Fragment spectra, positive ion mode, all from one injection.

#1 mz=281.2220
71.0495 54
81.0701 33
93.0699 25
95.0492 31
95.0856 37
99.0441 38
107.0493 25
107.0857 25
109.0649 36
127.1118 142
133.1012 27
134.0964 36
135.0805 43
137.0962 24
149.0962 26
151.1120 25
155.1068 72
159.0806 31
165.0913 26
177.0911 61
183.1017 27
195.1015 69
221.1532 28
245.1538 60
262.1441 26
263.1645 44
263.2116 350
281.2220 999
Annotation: C16H29N2O2+; most likely C16H28N2O2 as [M+H]+. No structure assigned. It comes off at 199 s.
Peaks: m/z 71.0495 C4H7O+; m/z 81.0701 C6H9+; m/z 93.0699 C7H9+; m/z 95.0492 C6H7O+; m/z 95.0856 C7H11+; m/z 99.0441 C5H7O2+; m/z 107.0493 C7H7O+; m/z 107.0857 C8H11+; m/z 109.0649 C7H9O+; m/z 127.1118 C8H15O+; m/z 134.0964 C9H12N+; m/z 137.0962 C9H13O+; m/z 151.1120 C10H15O+; m/z 155.1068 C9H15O2+; m/z 165.0913 C10H13O2+; m/z 221.1532 C14H21O2+ loss of C2H8N2; m/z 263.2116 C16H27N2O+ loss of H2O; m/z 281.2220 C16H29N2O2+ precursor

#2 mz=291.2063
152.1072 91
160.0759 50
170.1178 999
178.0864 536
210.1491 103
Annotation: Best ion formula, uncertain: C17H27N2O2+. It comes off at 167 s.
Peaks: m/z 152.1072 C9H14NO+; m/z 160.0759 C10H10NO+; m/z 170.1178 C9H16NO2+; m/z 178.0864 C10H12NO2+; m/z 210.1491 C12H20NO2+ loss of C5H7N

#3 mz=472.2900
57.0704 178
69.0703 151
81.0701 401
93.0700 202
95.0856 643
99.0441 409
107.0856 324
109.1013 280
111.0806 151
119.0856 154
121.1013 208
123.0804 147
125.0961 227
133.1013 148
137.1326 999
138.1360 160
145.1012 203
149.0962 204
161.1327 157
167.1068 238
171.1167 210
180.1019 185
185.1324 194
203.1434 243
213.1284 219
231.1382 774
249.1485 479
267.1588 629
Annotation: C24H42NO8+; most likely C24H38O8 as [M+NH4]+. No structure assigned. It comes off at 258 s.
Peaks: m/z 57.0704 C4H9+; m/z 69.0703 C5H9+; m/z 81.0701 C6H9+; m/z 93.0700 C7H9+; m/z 95.0856 C7H11+; m/z 99.0441 C5H7O2+; m/z 107.0856 C8H11+; m/z 109.1013 C8H13+; m/z 111.0806 C7H11O+; m/z 119.0856 C9H11+; m/z 137.1326 C10H17+; m/z 145.1012 C11H13+; m/z 161.1327 C12H17+; m/z 167.1068 C10H15O2+; m/z 171.1167 C13H15+; m/z 180.1019 C10H14NO2+; m/z 185.1324 C14H17+; m/z 203.1434 C14H19O+; m/z 213.1284 C15H17O+; m/z 231.1382 C15H19O2+; m/z 249.1485 C15H21O3+; m/z 267.1588 C15H23O4+

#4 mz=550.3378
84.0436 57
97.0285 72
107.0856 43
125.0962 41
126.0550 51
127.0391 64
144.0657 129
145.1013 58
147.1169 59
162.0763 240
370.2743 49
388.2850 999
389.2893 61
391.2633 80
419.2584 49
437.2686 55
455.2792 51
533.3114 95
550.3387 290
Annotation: Best ion formula, uncertain: C30H48NO8+. Another ion of the same compound would help confirm this. It comes off at 235 s.
Peaks: m/z 84.0436 C4H6NO+; m/z 97.0285 C5H5O2+; m/z 107.0856 C8H11+; m/z 126.0550 C6H8NO2+; m/z 127.0391 C6H7O3+; m/z 144.0657 C6H10NO3+; m/z 145.1013 C11H13+; m/z 147.1169 C11H15+; m/z 162.0763 C6H12NO4+; m/z 370.2743 C24H36NO2+; m/z 388.2850 C24H38NO3+; m/z 391.2633 C27H35O2+; m/z 419.2584 C28H35O3+; m/z 437.2686 C28H37O4+; m/z 455.2792 C28H39O5+ loss of C2H9NO3; m/z 533.3114 C30H45O8+ loss of NH3; m/z 550.3387 C30H48NO8+ precursor

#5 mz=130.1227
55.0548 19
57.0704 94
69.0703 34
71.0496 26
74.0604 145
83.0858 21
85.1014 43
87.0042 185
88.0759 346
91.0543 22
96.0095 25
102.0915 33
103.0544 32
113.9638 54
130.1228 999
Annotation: C7H16NO+; most likely C7H15NO as [M+H]+. No structure assigned. It comes off at 170 s.
Possible structures for C7H15NO [M+H]+ (probability): Heptanamide, CCCCCCC(N)=O (45%); none of these (55%)
Peaks: m/z 55.0548 C4H7+ loss of C3H9NO; m/z 57.0704 C4H9+ loss of C3H7NO; m/z 69.0703 C5H9+ loss of C2H7NO; m/z 71.0496 C4H7O+ loss of C3H9N; m/z 74.0604 C3H8NO+ loss of C4H8; m/z 83.0858 C6H11+ loss of CH5NO; m/z 85.1014 C6H13+ loss of CH3NO; m/z 88.0759 C4H10NO+ loss of C3H6; m/z 102.0915 C5H12NO+ loss of C2H4; m/z 130.1228 C7H16NO+ precursor

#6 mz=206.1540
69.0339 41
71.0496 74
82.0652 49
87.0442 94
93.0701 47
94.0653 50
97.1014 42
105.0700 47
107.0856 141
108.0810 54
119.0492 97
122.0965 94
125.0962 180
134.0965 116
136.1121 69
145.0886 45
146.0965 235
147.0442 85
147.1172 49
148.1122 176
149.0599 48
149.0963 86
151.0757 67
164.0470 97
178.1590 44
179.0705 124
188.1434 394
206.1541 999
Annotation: Composition C13H20NO+; not identified further. It comes off at 220 s.
Peaks: m/z 69.0339 C4H5O+; m/z 71.0496 C4H7O+; m/z 82.0652 C5H8N+; m/z 93.0701 C7H9+; m/z 94.0653 C6H8N+; m/z 97.1014 C7H13+; m/z 105.0700 C8H9+; m/z 107.0856 C8H11+ loss of C5H9NO; m/z 108.0810 C7H10N+ loss of C6H10O; m/z 119.0492 C8H7O+ loss of C5H13N; m/z 122.0965 C8H12N+ loss of C5H8O; m/z 134.0965 C9H12N+ loss of C4H8O; m/z 136.1121 C9H14N+ loss of C4H6O; m/z 145.0886 C10H11N+•; m/z 146.0965 C10H12N+ loss of C3H8O; m/z 147.1172 C11H15+ loss of C2H5NO; m/z 148.1122 C10H14N+ loss of C3H6O; m/z 178.1590 C12H20N+ loss of CO; m/z 188.1434 C13H18N+ loss of H2O; m/z 206.1541 C13H20NO+ precursor

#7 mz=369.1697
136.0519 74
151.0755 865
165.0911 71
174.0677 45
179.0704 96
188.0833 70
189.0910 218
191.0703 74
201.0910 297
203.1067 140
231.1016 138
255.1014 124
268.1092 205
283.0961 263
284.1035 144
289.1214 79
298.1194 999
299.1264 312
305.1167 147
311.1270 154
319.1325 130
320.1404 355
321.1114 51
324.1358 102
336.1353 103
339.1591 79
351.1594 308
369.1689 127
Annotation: Level 2: eudesmin | C22H26O6 | [M+H-H2O]+ | COc1ccc(C2OCC3C(c4ccc(OC)c(OC)c4)OCC23)cc1OC. It comes off at 255 s.
Peaks: m/z 151.0755 C9H11O2+; m/z 165.0911 C10H13O2+; m/z 179.0704 C10H11O3+; m/z 189.0910 C12H13O2+; m/z 191.0703 C11H11O3+; m/z 201.0910 C13H13O2+; m/z 203.1067 C13H15O2+; m/z 231.1016 C14H15O3+; m/z 255.1014 C16H15O3+; m/z 268.1092 C17H16O3+•; m/z 283.0961 C17H15O4+ loss of C5H10O; m/z 284.1035 C17H16O4+•; m/z 289.1214 C20H17O2+ loss of C2H8O3; m/z 298.1194 C18H18O4+•; m/z 305.1167 C20H17O3+ loss of C2H8O2; m/z 311.1270 C19H19O4+ loss of C3H6O; m/z 319.1325 C21H19O3+ loss of CH6O2; m/z 320.1404 C21H20O3+•; m/z 321.1114 C20H17O4+ loss of C2H8O; m/z 324.1358 C20H20O4+•; m/z 336.1353 C21H20O4+•; m/z 339.1591 C21H23O4+ loss of CH2O; m/z 351.1594 C22H23O4+ loss of H2O; m/z 369.1689 C22H25O5+ precursor

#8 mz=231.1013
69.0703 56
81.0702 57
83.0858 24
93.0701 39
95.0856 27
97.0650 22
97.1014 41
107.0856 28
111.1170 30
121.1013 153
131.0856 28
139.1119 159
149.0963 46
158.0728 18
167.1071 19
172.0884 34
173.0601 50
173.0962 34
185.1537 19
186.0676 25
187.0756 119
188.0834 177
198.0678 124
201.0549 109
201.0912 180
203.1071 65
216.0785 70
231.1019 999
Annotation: Composition C14H15O3+; not identified further. It comes off at 261 s.
Peaks: m/z 69.0703 C5H9+; m/z 81.0702 C6H9+; m/z 83.0858 C6H11+; m/z 93.0701 C7H9+; m/z 95.0856 C7H11+; m/z 97.0650 C6H9O+; m/z 107.0856 C8H11+; m/z 131.0856 C10H11+; m/z 158.0728 C11H10O+•; m/z 172.0884 C12H12O+•; m/z 173.0601 C11H9O2+ loss of C3H6O; m/z 173.0962 C12H13O+ loss of C2H2O2; m/z 186.0676 C12H10O2+•; m/z 187.0756 C12H11O2+ loss of C2H4O; m/z 188.0834 C12H12O2+•; m/z 198.0678 C13H10O2+•; m/z 201.0549 C12H9O3+ loss of C2H6; m/z 201.0912 C13H13O2+ loss of CH2O; m/z 203.1071 C13H15O2+ loss of CO; m/z 216.0785 C13H12O3+•; m/z 231.1019 C14H15O3+ precursor

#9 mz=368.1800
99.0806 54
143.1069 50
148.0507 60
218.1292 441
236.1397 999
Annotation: C17H26N3O6+; most likely C17H25N3O6 as [M+H]+. No structure assigned. Class: Pyrimidine nucleosides. It comes off at 146 s.
Possible structures for C17H25N3O6 [M+H]+ (probability): CCCCCC(O)c1cnc2ccn(C3OC(CO)C(O)C3O)c(=O)n12 (in silico) (15%); none of these (85%)
Peaks: m/z 99.0806 C6H11O+; m/z 143.1069 C8H15O2+; m/z 148.0507 C7H6N3O+; m/z 218.1292 C12H16N3O+; m/z 236.1397 C12H18N3O2+

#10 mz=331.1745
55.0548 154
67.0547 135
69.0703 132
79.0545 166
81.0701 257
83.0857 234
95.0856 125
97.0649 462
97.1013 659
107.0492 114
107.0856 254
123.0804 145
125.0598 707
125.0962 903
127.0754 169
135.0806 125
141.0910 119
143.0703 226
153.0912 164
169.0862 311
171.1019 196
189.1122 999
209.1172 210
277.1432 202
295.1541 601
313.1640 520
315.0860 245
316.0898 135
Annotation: Composition C16H27O7+; not identified further. It comes off at 196 s.
Peaks: m/z 55.0548 C4H7+; m/z 67.0547 C5H7+; m/z 69.0703 C5H9+; m/z 79.0545 C6H7+; m/z 81.0701 C6H9+; m/z 83.0857 C6H11+; m/z 95.0856 C7H11+; m/z 97.0649 C6H9O+; m/z 97.1013 C7H13+; m/z 107.0492 C7H7O+; m/z 107.0856 C8H11+; m/z 125.0598 C7H9O2+; m/z 127.0754 C7H11O2+; m/z 141.0910 C8H13O2+; m/z 143.0703 C7H11O3+; m/z 153.0912 C9H13O2+; m/z 169.0862 C9H13O3+; m/z 171.1019 C9H15O3+; m/z 189.1122 C9H17O4+; m/z 209.1172 C12H17O3+; m/z 277.1432 C16H21O4+ loss of 3 H2O; m/z 295.1541 C16H23O5+ loss of 2 H2O; m/z 313.1640 C16H25O6+ loss of H2O

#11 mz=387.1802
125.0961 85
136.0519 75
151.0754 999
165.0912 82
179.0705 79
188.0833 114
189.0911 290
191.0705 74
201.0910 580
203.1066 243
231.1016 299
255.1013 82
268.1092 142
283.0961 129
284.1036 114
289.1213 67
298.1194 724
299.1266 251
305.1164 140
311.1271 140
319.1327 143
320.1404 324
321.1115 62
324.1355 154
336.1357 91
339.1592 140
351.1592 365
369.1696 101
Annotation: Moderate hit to eudesmin, COc1ccc(C2OCC3C(c4ccc(OC)c(OC)c4)OCC23)cc1OC; C22H26O6 as [M+H]+. The formula is firmer than the structure. Belongs to Lignans, neolignans and related compounds > Furanoid lignans. It comes off at 255 s.
Peaks: m/z 151.0754 C9H11O2+; m/z 165.0912 C10H13O2+; m/z 179.0705 C10H11O3+; m/z 188.0833 C12H12O2+•; m/z 189.0911 C12H13O2+; m/z 191.0705 C11H11O3+; m/z 201.0910 C13H13O2+; m/z 203.1066 C13H15O2+; m/z 231.1016 C14H15O3+; m/z 255.1013 C16H15O3+; m/z 268.1092 C17H16O3+•; m/z 283.0961 C17H15O4+; m/z 284.1036 C17H16O4+•; m/z 289.1213 C20H17O2+ loss of C2H10O4; m/z 298.1194 C18H18O4+•; m/z 299.1266 C18H19O4+ loss of C4H8O2; m/z 305.1164 C20H17O3+ loss of C2H10O3; m/z 311.1271 C19H19O4+ loss of C3H8O2; m/z 319.1327 C21H19O3+ loss of CH8O3; m/z 320.1404 C21H20O3+•; m/z 321.1115 C20H17O4+ loss of C2H10O2; m/z 324.1355 C20H20O4+•; m/z 339.1592 C21H23O4+ loss of CH4O2; m/z 351.1592 C22H23O4+ loss of 2 H2O; m/z 369.1696 C22H25O5+ loss of H2O

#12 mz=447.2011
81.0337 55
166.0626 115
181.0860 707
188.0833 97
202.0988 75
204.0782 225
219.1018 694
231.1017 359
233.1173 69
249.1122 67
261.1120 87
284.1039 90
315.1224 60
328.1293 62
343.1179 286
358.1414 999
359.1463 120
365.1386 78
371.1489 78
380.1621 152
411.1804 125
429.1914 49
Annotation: Putatively epiyangambin (C24H30O8, [M+H]+): COc1cc(C2OCC3C(c4cc(OC)c(OC)c(OC)c4)OCC23)cc(OC)c1OC. It comes off at 265 s.
Peaks: m/z 81.0337 C5H5O+; m/z 166.0626 C9H10O3+•; m/z 181.0860 C10H13O3+; m/z 204.0782 C12H12O3+•; m/z 219.1018 C13H15O3+; m/z 231.1017 C14H15O3+; m/z 233.1173 C14H17O3+; m/z 249.1122 C14H17O4+; m/z 261.1120 C15H17O4+; m/z 343.1179 C19H19O6+; m/z 358.1414 C20H22O6+•; m/z 365.1386 C22H21O5+ loss of C2H10O3; m/z 371.1489 C21H23O6+ loss of C3H8O2; m/z 380.1621 C23H24O5+•; m/z 411.1804 C24H27O6+ loss of 2 H2O; m/z 429.1914 C24H29O7+ loss of H2O

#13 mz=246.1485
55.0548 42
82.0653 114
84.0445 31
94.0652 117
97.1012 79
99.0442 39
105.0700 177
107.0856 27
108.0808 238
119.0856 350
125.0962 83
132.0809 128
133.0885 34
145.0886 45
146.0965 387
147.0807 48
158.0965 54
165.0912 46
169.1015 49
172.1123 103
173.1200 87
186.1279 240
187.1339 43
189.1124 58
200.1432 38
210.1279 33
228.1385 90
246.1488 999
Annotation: Composition C15H20NO2+; not identified further. It comes off at 263 s.
Peaks: m/z 55.0548 C4H7+; m/z 82.0653 C5H8N+; m/z 84.0445 C4H6NO+; m/z 94.0652 C6H8N+; m/z 97.1012 C7H13+; m/z 99.0442 C5H7O2+; m/z 105.0700 C8H9+; m/z 107.0856 C8H11+; m/z 108.0808 C7H10N+; m/z 119.0856 C9H11+; m/z 132.0809 C9H10N+; m/z 145.0886 C10H11N+•; m/z 146.0965 C10H12N+; m/z 147.0807 C10H11O+ loss of C5H9NO; m/z 158.0965 C11H12N+ loss of C4H8O2; m/z 165.0912 C10H13O2+ loss of C5H7N; m/z 169.1015 C13H13+ loss of C2H7NO2; m/z 172.1123 C12H14N+ loss of C3H6O2; m/z 173.1200 C12H15N+•; m/z 186.1279 C13H16N+ loss of C2H4O2; m/z 200.1432 C14H18N+ loss of CH2O2; m/z 210.1279 C15H16N+ loss of 2 H2O; m/z 228.1385 C15H18NO+ loss of H2O; m/z 246.1488 C15H20NO2+ precursor

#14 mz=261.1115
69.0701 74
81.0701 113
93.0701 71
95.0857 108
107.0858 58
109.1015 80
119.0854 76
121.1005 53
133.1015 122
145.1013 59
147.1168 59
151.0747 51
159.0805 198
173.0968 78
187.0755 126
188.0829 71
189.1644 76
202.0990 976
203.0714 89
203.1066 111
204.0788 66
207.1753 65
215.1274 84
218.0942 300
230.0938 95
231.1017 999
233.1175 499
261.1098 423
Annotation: Composition C15H17O4+; not identified further. It comes off at 262 s.
Peaks: m/z 69.0701 C5H9+; m/z 81.0701 C6H9+; m/z 93.0701 C7H9+; m/z 95.0857 C7H11+; m/z 107.0858 C8H11+; m/z 109.1015 C8H13+; m/z 119.0854 C9H11+; m/z 145.1013 C11H13+; m/z 147.1168 C11H15+; m/z 151.0747 C9H11O2+; m/z 159.0805 C11H11O+; m/z 173.0968 C12H13O+ loss of C3H4O3; m/z 187.0755 C12H11O2+ loss of C3H6O2; m/z 202.0990 C13H14O2+•; m/z 203.0714 C12H11O3+ loss of C3H6O; m/z 203.1066 C13H15O2+ loss of C2H2O2; m/z 218.0942 C13H14O3+•; m/z 231.1017 C14H15O3+ loss of CH2O; m/z 233.1175 C14H17O3+ loss of CO; m/z 261.1098 C15H17O4+ precursor

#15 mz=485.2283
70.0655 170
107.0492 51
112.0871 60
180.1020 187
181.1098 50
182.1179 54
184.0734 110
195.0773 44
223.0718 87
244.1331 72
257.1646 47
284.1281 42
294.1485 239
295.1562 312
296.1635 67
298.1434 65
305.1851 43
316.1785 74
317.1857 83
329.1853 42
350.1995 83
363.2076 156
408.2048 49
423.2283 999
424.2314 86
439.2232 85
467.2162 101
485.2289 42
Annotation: Formula only (level 4): ion C26H33N2O7+; adduct uncertain. It comes off at 133 s.
Peaks: m/z 70.0655 C4H8N+; m/z 107.0492 C7H7O+; m/z 180.1020 C10H14NO2+; m/z 182.1179 C10H16NO2+; m/z 184.0734 C9H12O4+•; m/z 195.0773 C9H11N2O3+; m/z 223.0718 C10H11N2O4+; m/z 244.1331 C15H18NO2+; m/z 257.1646 C16H21N2O+; m/z 284.1281 C17H18NO3+; m/z 294.1485 C19H20NO2+; m/z 295.1562 C19H21NO2+•; m/z 296.1635 C19H22NO2+; m/z 298.1434 C18H20NO3+; m/z 305.1851 C17H25N2O3+; m/z 317.1857 C18H25N2O3+; m/z 329.1853 C19H25N2O3+; m/z 363.2076 C23H27N2O2+; m/z 423.2283 C25H31N2O4+ loss of CH2O3; m/z 439.2232 C25H31N2O5+ loss of CH2O2; m/z 467.2162 C26H31N2O6+ loss of H2O; m/z 485.2289 C26H33N2O7+ precursor

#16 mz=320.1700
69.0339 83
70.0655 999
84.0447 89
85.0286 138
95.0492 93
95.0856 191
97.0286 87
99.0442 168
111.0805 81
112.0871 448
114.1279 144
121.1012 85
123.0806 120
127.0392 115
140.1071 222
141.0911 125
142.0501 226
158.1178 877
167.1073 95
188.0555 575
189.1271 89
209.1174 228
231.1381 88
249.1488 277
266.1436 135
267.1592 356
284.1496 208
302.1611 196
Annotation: Composition C14H26NO7+; not identified further. It comes off at 114 s.
Peaks: m/z 69.0339 C4H5O+; m/z 70.0655 C4H8N+; m/z 84.0447 C4H6NO+; m/z 85.0286 C4H5O2+; m/z 95.0492 C6H7O+; m/z 95.0856 C7H11+; m/z 97.0286 C5H5O2+; m/z 99.0442 C5H7O2+; m/z 111.0805 C7H11O+; m/z 114.1279 C7H16N+; m/z 127.0392 C6H7O3+; m/z 140.1071 C8H14NO+; m/z 141.0911 C8H13O2+; m/z 142.0501 C6H8NO3+; m/z 158.1178 C8H16NO2+; m/z 167.1073 C10H15O2+; m/z 188.0555 C7H10NO5+; m/z 189.1271 C13H17O+; m/z 209.1174 C12H17O3+; m/z 284.1496 C14H22NO5+ loss of 2 H2O; m/z 302.1611 C14H24NO6+ loss of H2O

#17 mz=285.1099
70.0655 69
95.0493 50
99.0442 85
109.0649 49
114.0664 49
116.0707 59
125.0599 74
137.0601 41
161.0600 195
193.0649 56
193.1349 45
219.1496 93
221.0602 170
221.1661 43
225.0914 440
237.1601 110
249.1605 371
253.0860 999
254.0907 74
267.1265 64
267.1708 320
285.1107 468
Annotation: Composition C17H17O4+; not identified further. It comes off at 104 s.
Peaks: m/z 95.0493 C6H7O+; m/z 99.0442 C5H7O2+; m/z 109.0649 C7H9O+; m/z 125.0599 C7H9O2+; m/z 137.0601 C8H9O2+; m/z 161.0600 C10H9O2+; m/z 193.0649 C14H9O+ loss of C3H8O3; m/z 221.0602 C15H9O2+ loss of C2H8O2; m/z 225.0914 C15H13O2+ loss of C2H4O2; m/z 253.0860 C16H13O3+ loss of CH4O; m/z 285.1107 C17H17O4+ precursor

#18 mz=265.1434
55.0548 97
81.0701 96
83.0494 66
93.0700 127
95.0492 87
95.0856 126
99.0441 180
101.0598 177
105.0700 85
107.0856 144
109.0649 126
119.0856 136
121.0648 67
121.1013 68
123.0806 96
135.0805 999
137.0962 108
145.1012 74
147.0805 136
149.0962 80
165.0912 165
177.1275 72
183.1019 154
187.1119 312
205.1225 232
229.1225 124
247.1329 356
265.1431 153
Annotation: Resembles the [M+H]+ spectrum of Rupestonic acid (C=C(C(=O)O)C1CCC(C)C2CC(=O)C(C)=C2C1, m/z 249.1485); the precursor differs by +O. Formula C15H20O4, [M+H]+. The scaffold is a hypothesis. It comes off at 269 s.
Peaks: m/z 55.0548 C4H7+; m/z 81.0701 C6H9+; m/z 83.0494 C5H7O+; m/z 93.0700 C7H9+; m/z 95.0492 C6H7O+; m/z 95.0856 C7H11+; m/z 99.0441 C5H7O2+; m/z 105.0700 C8H9+; m/z 107.0856 C8H11+; m/z 109.0649 C7H9O+; m/z 119.0856 C9H11+; m/z 121.0648 C8H9O+; m/z 145.1012 C11H13+; m/z 147.0805 C10H11O+; m/z 177.1275 C12H17O+ loss of C3H4O3; m/z 187.1119 C13H15O+ loss of C2H6O3; m/z 205.1225 C13H17O2+ loss of C2H4O2; m/z 229.1225 C15H17O2+ loss of 2 H2O; m/z 247.1329 C15H19O3+ loss of H2O; m/z 265.1431 C15H21O4+ precursor

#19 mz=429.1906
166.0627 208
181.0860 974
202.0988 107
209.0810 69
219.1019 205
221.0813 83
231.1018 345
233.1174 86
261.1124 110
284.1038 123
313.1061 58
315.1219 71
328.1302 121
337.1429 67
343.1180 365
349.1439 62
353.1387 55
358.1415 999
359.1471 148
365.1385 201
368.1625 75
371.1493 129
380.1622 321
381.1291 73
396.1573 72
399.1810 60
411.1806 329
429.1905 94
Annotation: Composition C24H29O7+; not identified further. It comes off at 265 s.
Peaks: m/z 166.0627 C9H10O3+•; m/z 181.0860 C10H13O3+; m/z 202.0988 C13H14O2+•; m/z 209.0810 C11H13O4+; m/z 219.1019 C13H15O3+; m/z 221.0813 C12H13O4+; m/z 231.1018 C14H15O3+; m/z 233.1174 C14H17O3+; m/z 261.1124 C15H17O4+; m/z 284.1038 C17H16O4+•; m/z 313.1061 C18H17O5+; m/z 315.1219 C18H19O5+; m/z 328.1302 C19H20O5+•; m/z 337.1429 C21H21O4+ loss of C3H8O3; m/z 343.1180 C19H19O6+ loss of C5H10O; m/z 349.1439 C22H21O4+ loss of C2H8O3; m/z 353.1387 C21H21O5+ loss of C3H8O2; m/z 358.1415 C20H22O6+•; m/z 365.1385 C22H21O5+ loss of C2H8O2; m/z 371.1493 C21H23O6+ loss of C3H6O; m/z 380.1622 C23H24O5+•; m/z 399.1810 C23H27O6+ loss of CH2O; m/z 411.1806 C24H27O6+ loss of H2O; m/z 429.1905 C24H29O7+ precursor

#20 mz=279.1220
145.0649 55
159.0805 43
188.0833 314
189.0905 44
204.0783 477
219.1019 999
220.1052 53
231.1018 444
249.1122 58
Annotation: Composition C15H19O5+; not identified further. It comes off at 260 s.
Peaks: m/z 145.0649 C10H9O+; m/z 159.0805 C11H11O+; m/z 188.0833 C12H12O2+•; m/z 189.0905 C12H13O2+ loss of C3H6O3; m/z 204.0783 C12H12O3+•; m/z 219.1019 C13H15O3+ loss of C2H4O2; m/z 231.1018 C14H15O3+ loss of CH4O2; m/z 249.1122 C14H17O4+ loss of CH2O

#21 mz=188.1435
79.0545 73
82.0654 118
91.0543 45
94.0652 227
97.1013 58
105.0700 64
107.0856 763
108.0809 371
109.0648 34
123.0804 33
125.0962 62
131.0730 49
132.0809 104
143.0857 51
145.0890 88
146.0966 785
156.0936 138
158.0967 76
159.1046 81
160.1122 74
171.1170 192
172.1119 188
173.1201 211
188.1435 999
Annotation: Composition C13H18N+; not identified further. It comes off at 171 s.
Peaks: m/z 79.0545 C6H7+; m/z 82.0654 C5H8N+; m/z 91.0543 C7H7+ loss of C6H11N; m/z 94.0652 C6H8N+ loss of C7H10; m/z 97.1013 C7H13+ loss of C6H5N; m/z 105.0700 C8H9+ loss of C5H9N; m/z 107.0856 C8H11+ loss of C5H7N; m/z 108.0809 C7H10N+ loss of C6H8; m/z 132.0809 C9H10N+ loss of C4H8; m/z 143.0857 C11H11+ loss of C2H7N; m/z 145.0890 C10H11N+•; m/z 146.0966 C10H12N+ loss of C3H6; m/z 156.0936 C12H12+•; m/z 158.0967 C11H12N+ loss of C2H6; m/z 159.1046 C11H13N+•; m/z 160.1122 C11H14N+ loss of C2H4; m/z 171.1170 C13H15+ loss of NH3; m/z 172.1119 C12H14N+ loss of CH4; m/z 173.1201 C12H15N+•; m/z 188.1435 C13H18N+ precursor

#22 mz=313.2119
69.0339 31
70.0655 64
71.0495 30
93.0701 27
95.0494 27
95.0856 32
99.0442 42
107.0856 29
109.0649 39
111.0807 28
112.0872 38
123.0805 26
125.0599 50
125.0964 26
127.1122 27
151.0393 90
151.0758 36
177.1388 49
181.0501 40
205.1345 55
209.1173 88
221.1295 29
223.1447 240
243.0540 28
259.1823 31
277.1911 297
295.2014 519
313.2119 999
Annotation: Formula C16H28N2O4 ([M+H]+), rings plus double bonds: 4. No structure assigned. It comes off at 120 s.
Peaks: m/z 69.0339 C4H5O+; m/z 70.0655 C4H8N+; m/z 71.0495 C4H7O+; m/z 93.0701 C7H9+; m/z 95.0494 C6H7O+; m/z 95.0856 C7H11+; m/z 99.0442 C5H7O2+; m/z 107.0856 C8H11+; m/z 109.0649 C7H9O+; m/z 111.0807 C7H11O+; m/z 125.0599 C7H9O2+; m/z 127.1122 C8H15O+; m/z 151.0393 C8H7O3+; m/z 151.0758 C9H11O2+; m/z 177.1388 C11H17N2+; m/z 209.1173 C12H17O3+; m/z 223.1447 C12H19N2O2+ loss of C4H10O2; m/z 277.1911 C16H25N2O2+ loss of 2 H2O; m/z 295.2014 C16H27N2O3+ loss of H2O; m/z 313.2119 C16H29N2O4+ precursor

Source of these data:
Species: Homo sapiens
Mass spectrometer: Q Exactive
Extract: ethanol-water (9:1)
Material: feces
Method: C18 positive ESI, Q Exactive
Clinical group: healthy
Project: Amerindians UrbanizationGradient
